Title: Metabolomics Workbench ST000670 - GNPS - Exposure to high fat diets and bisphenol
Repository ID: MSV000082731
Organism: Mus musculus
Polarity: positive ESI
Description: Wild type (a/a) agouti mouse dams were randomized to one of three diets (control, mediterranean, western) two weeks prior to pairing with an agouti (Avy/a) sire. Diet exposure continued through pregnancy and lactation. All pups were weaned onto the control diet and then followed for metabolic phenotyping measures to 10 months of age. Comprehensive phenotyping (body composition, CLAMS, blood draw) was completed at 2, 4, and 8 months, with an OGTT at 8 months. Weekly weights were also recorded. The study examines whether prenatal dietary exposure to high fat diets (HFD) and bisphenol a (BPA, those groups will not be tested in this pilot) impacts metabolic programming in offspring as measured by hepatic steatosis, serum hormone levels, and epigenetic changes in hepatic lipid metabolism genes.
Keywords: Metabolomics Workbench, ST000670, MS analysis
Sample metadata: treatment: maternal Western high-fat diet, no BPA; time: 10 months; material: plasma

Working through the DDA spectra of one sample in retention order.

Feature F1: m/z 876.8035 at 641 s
265.253 62 C18H33O+
575.503 185 C37H67O4+
577.516 999
578.528 89
578.888 31
579.087 75
579.274 56
579.530 105
603.531 843
605.138 46
605.542 64
859.774 108 C55H103O6+
873.991 44
876.796 527 precursor
Assignment: Lipid: TG 52:2 (C55H102O6, [M+NH4]+).

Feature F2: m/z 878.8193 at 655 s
577.520 237 C37H69O4+
579.534 999 C37H71O4+
605.551 260 C39H73O4+
878.818 711 precursor
Assignment: [M+NH4]+ of TG 52:1, C55H104O6 (rule-based lipid annotation).

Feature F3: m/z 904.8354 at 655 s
575.503 188 C37H67O4+
577.519 238 C37H69O4+
603.535 242 C39H71O4+
605.550 489 C39H73O4+
607.565 171 C39H75O4+
631.566 407 C41H75O4+
633.580 27 C41H77O4+
887.809 23 C57H107O6+
904.829 999 precursor
Assignment: triacylglycerol; TG 54:2; C57H106O6; [M+NH4]+.

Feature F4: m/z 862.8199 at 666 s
369.351 46
561.524 55
563.541 63
565.556 999 C37H73O3+
575.502 194
589.556 647 C39H73O3+
845.798 91
862.824 669 precursor
Assignment: C55H104O5, [M+NH4]+: TG O-52:2 or an isomer (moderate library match). Belongs to ether triacylglycerol.

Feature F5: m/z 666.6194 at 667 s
149.023 228
369.353 999 C27H45+
391.286 60
666.620 196 precursor
Assignment: CE 18:2, C45H76O2, [M+NH4]+; cholesteryl ester by its class-specific fragments.

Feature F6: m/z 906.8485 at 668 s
577.519 359 C37H69O4+
605.549 64 C39H73O4+
607.566 283 C39H75O4+
633.582 396 C41H77O4+
906.848 999 precursor
Assignment: Level 3: TG 54:1 | C57H108O6 | [M+NH4]+.

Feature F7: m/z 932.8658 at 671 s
575.503 115 C37H67O4+
577.518 35 C37H69O4+
603.535 128 C39H71O4+
605.549 16 C39H73O4+
631.565 59 C41H75O4+
633.582 206 C41H77O4+
635.597 132 C41H79O4+
659.598 144 C43H79O4+
661.611 13 C43H81O4+
695.574 10
911.804 46
912.313 7
915.838 9 C59H111O6+
932.865 999 precursor
Assignment: triacylglycerol; TG 56:2; C59H110O6; [M+NH4]+.

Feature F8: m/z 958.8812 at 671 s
575.505 14 C37H67O4+
601.520 187 C39H69O4+
603.535 25 C39H71O4+
629.550 27 C41H73O4+
631.567 29 C41H75O4+
633.582 14 C41H77O4+
657.582 10 C43H77O4+
659.599 213 C43H79O4+
661.614 193 C43H81O4+
685.615 14 C45H81O4+
937.820 112
941.853 31 C61H113O6+
955.817 6
958.882 999 precursor
Assignment: triacylglycerol; TG 58:3; C61H112O6; [M+NH4]+.

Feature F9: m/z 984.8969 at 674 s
599.504 195 C39H67O4+
685.613 21 C45H81O4+
687.630 352 C45H83O4+
689.644 11
920.862 44 C58H114NO6+
921.298 25
967.871 95 C63H115O6+
984.898 999 precursor
Assignment: Lipid: TG 60:4 (C63H114O6, [M+NH4]+).

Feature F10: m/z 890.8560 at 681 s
369.352 177 C27H45+
575.503 165
589.555 141 C39H73O3+
591.570 133 C39H75O3+
593.587 999 C39H77O3+
603.533 51
617.587 546 C41H77O3+
619.601 35
666.619 44
873.828 94 C57H109O5+
890.852 765 precursor
Assignment: Ion formula probably C57H112NO5+.

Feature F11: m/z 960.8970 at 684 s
263.238 6
575.503 142 C37H67O4+
577.522 10 C37H69O4+
603.535 94 C39H71O4+
605.552 6
631.566 31 C41H75O4+
633.580 13 C41H77O4+
659.598 29 C43H79O4+
661.614 153 C43H81O4+
663.630 165 C43H83O4+
687.629 142 C45H83O4+
689.644 9 C45H85O4+
934.884 12 C59H116NO6+
939.835 97
943.867 9 C61H115O6+
960.898 999 precursor
Assignment: triacylglycerol; TG 58:2; C61H114O6; [M+NH4]+.

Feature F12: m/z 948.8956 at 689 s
369.353 21 C27H45+
563.503 17
577.520 178 C37H69O4+
605.551 30 C39H73O4+
610.873 185
611.880 231
612.886 127
613.892 57
647.603 38
649.613 210 C42H81O4+
675.631 172 C44H83O4+
677.652 22
915.336 460
915.806 14
948.895 999 precursor
Assignment: [M+NH4]+ of TG 57:1, C60H114O6 (rule-based lipid annotation).

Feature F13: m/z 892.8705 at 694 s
184.073 67
565.558 44 C37H73O3+
577.519 192
591.572 144 C39H75O3+
593.587 999 C39H77O3+
605.554 62
619.603 882 C41H79O3+
621.616 44 C41H81O3+
758.569 509
875.844 142 C57H111O5+
892.867 729 precursor
Assignment: Ion formula probably C57H114NO5+.

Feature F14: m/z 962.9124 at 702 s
184.073 115
577.521 267 C37H69O4+
605.554 36
633.584 28
661.616 29
663.631 243 C43H83O4+
689.647 263 C45H85O4+
695.574 97
760.585 929
962.912 999 precursor
Assignment: triacylglycerol; TG 58:1; C61H116O6; [M+NH4]+.

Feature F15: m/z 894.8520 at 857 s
579.533 63 C37H71O4+
607.567 126 C39H75O4+
847.659 11
887.747 377
894.848 999 precursor
Assignment: Lipid: TG 53:0 (C56H108O6, [M+NH4]+).
